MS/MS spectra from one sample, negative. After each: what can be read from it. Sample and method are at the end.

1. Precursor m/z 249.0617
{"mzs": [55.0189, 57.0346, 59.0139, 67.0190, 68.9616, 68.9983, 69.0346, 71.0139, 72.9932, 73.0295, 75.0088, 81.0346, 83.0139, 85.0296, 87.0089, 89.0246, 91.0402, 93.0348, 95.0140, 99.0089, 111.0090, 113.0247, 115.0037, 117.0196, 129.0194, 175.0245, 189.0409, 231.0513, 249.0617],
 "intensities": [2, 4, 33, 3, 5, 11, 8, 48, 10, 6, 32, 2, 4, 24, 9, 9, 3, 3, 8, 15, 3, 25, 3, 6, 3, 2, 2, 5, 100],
 "annotation": ["C3H3O- loss of C6H10O7", "C3H5O- loss of C6H8O7", "C2H3O2- loss of C7H10O6", "C4H3O- loss of C5H10O7", "", "C3HO2- loss of C6H12O6", "C4H5O- loss of C5H8O7", "C3H3O2- loss of C6H10O6", "C2HO3- loss of C7H12O5", "C3H5O2- loss of C6H8O6", "C2H3O3- loss of C7H10O5", "C5H5O- loss of C4H8O7", "C4H3O2- loss of C5H10O6", "C4H5O2- loss of C5H8O6", "C3H3O3- loss of C6H10O5", "C3H5O3- loss of C6H8O5", "C3H7O3- loss of C6H6O5", "C6H5O- loss of C3H8O7", "C5H3O2- loss of C4H10O6", "C4H3O3- loss of C5H10O5", "C5H3O3- loss of C4H10O5", "C5H5O3- loss of C4H8O5", "C4H3O4- loss of C5H10O4", "C4H5O4- loss of C5H8O4", "C5H5O4- loss of C4H8O4", "C6H7O6- loss of C3H6O2", "C7H9O6- loss of C2H4O2", "C9H11O7- loss of H2O", "C9H13O8- precursor"]}
Interpretation: Ion C9H13O8-, likely [M-H]- of C9H14O8; structure open. Estimated probability 0.97. CE 27.5.

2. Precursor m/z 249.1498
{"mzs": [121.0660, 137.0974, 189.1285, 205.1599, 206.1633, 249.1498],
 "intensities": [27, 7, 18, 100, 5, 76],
 "annotation": ["C8H9O- loss of C7H12O2", "C9H13O- loss of C6H8O2", "C13H17O- loss of C2H4O2", "C14H21O- loss of CO2", "", "C15H21O3- precursor"]}
Interpretation: The ion is C15H21O3-. Estimated probability 1.00. CE 27.5.

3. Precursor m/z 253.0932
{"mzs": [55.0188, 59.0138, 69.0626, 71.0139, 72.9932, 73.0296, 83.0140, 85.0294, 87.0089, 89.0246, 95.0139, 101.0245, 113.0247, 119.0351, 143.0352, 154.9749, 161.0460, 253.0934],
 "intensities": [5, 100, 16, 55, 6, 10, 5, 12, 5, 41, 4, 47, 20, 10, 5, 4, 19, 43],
 "annotation": ["C3H3O- loss of C6H14O7", "C2H3O2- loss of C7H14O6", "", "C3H3O2- loss of C6H14O6", "C2HO3- loss of C7H16O5", "C3H5O2- loss of C6H12O6", "C4H3O2- loss of C5H14O6", "C4H5O2- loss of C5H12O6", "C3H3O3- loss of C6H14O5", "C3H5O3- loss of C6H12O5", "C5H3O2- loss of C4H14O6", "C4H5O3- loss of C5H12O5", "C5H5O3- loss of C4H12O5", "C4H7O4- loss of C5H10O4", "C6H7O4- loss of C3H10O4", "", "C6H9O5- loss of C3H8O3", "C9H17O8- precursor"]}
Interpretation: The ion is C9H17O8-. Estimated probability 1.00. CE 27.5.

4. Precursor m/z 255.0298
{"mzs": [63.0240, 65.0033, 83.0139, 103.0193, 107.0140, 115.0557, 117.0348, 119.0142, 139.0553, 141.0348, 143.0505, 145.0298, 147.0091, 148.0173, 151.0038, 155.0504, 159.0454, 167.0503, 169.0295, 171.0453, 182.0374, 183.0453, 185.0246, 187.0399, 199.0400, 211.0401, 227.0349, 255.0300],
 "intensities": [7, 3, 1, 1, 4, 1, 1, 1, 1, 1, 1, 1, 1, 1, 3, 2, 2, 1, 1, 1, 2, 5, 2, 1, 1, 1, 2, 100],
 "annotation": ["", "C4HO- loss of C10H6O4", "", "", "", "", "", "", "", "", "", "", "", "", "", "C11H7O- loss of C3O4", "", "C12H7O- loss of C2O4", "", "", "", "C12H7O2- loss of C2O3", "", "", "C12H7O3- loss of C2O2", "C13H7O3- loss of CO2", "C13H7O4- loss of CO", "C14H7O5- precursor"]}
Interpretation: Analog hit: Daidzein | O=c1c(-c2ccc(O)cc2)coc2cc(O)ccc12 | [M-H]- | delta +1.9793 | +O -CH2. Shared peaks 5, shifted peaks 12. Formula C14H8O5, [M-H]-. The link is tentative. CE 27.5.

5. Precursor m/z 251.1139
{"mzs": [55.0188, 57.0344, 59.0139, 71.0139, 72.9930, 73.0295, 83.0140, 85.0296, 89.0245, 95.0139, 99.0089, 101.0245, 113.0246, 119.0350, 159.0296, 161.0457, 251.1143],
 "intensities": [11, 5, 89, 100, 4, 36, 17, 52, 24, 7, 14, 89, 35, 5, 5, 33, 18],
 "annotation": ["C3H3O- loss of C7H16O6", "C3H5O- loss of C7H14O6", "C2H3O2- loss of C8H16O5", "C3H3O2- loss of C7H16O5", "C2HO3- loss of C8H18O4", "C3H5O2- loss of C7H14O5", "C4H3O2- loss of C6H16O5", "C4H5O2- loss of C6H14O5", "C3H5O3- loss of C7H14O4", "C5H3O2- loss of C5H16O5", "C4H3O3- loss of C6H16O4", "C4H5O3- loss of C6H14O4", "C5H5O3- loss of C5H14O4", "C4H7O4- loss of C6H12O3", "", "C6H9O5- loss of C4H10O2", "C10H19O7- precursor"]}
Interpretation: The ion is C10H19O7-. Estimated probability 1.00. CE 27.5.

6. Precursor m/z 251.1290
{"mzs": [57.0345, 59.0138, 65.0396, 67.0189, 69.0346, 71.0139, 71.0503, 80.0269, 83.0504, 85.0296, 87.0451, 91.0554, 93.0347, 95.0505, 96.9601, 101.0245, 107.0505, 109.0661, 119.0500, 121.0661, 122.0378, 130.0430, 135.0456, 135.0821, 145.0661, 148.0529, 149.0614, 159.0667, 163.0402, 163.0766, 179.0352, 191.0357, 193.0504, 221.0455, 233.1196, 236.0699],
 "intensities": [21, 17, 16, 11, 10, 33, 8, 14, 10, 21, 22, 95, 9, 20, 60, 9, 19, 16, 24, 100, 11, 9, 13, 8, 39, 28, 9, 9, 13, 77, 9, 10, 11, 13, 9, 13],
 "annotation": ["C3H5O- loss of C11H14O3", "C2H3O2- loss of C12H16O2", "C5H5- loss of C9H14O4", "C4H3O- loss of C10H16O3", "C4H5O- loss of C10H14O3", "C3H3O2- loss of C11H16O2", "C4H7O- loss of C10H12O3", "C5H4O-•", "C5H7O- loss of C9H12O3", "C4H5O2- loss of C10H14O2", "C4H7O2- loss of C10H12O2", "C7H7- loss of C7H12O4", "C6H5O- loss of C8H14O3", "C6H7O- loss of C8H12O3", "", "C4H5O3- loss of C10H14O", "C7H7O- loss of C7H12O3", "C7H9O- loss of C7H10O3", "C8H7O- loss of C6H12O3", "C8H9O- loss of C6H10O3", "C7H6O2-•", "", "C8H7O2- loss of C6H12O2", "C9H11O- loss of C5H8O3", "C10H9O- loss of C4H10O3", "C9H8O2-•", "C9H9O2- loss of C5H10O2", "C7H11O4- loss of C7H8", "C9H7O3- loss of C5H12O", "C10H11O2- loss of C4H8O2", "C9H7O4- loss of C5H12", "", "C10H9O4- loss of C4H10", "", "C14H17O3- loss of H2O", ""]}
Interpretation: The ion is C14H19O4-. Estimated probability 1.00. CE 27.5.

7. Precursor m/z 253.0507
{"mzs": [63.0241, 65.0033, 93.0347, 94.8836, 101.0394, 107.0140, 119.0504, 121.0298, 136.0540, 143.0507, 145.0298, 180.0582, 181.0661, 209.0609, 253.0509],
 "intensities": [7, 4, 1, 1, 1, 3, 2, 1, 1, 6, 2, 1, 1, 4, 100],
 "annotation": ["C5H3- loss of C10H6O4", "C4HO- loss of C11H8O3", "", "", "C8H5- loss of C7H4O4", "", "", "", "", "", "C9H5O2- loss of C6H4O2", "C13H8O-•", "C13H9O- loss of C2O3", "C14H9O2- loss of CO2", "C15H9O4- precursor"]}
Interpretation: [M-H]- of Chrysin (C15H10O4); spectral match. O=c1cc(-c2ccccc2)oc2cc(O)cc(O)c12. CE 27.5.

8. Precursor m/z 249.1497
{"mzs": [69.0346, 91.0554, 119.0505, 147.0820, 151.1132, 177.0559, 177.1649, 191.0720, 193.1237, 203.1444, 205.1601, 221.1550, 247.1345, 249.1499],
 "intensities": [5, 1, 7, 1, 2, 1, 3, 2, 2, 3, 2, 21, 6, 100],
 "annotation": ["C4H5O- loss of C11H16O2", "C7H7- loss of C8H14O3", "C8H7O- loss of C7H14O2", "C10H11O- loss of C5H10O2", "C10H15O- loss of C5H6O2", "C10H9O3- loss of C5H12", "C13H21- loss of C2O3", "C11H11O3- loss of C4H10", "C12H17O2- loss of C3H4O", "C14H19O- loss of CH2O2", "C14H21O- loss of CO2", "C14H21O2- loss of CO", "", "C15H21O3- precursor"]}
Interpretation: The ion is C15H21O3-. Likely class: Prenol lipids. Estimated probability 1.00. CE 27.5.

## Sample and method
Species named by the depositors: Platycodon grandiflorus
Acquired on: Q Exactive
Dataset: Reference metabolome of Platycodon grandiflorus, several tissues, redundant spectra removed
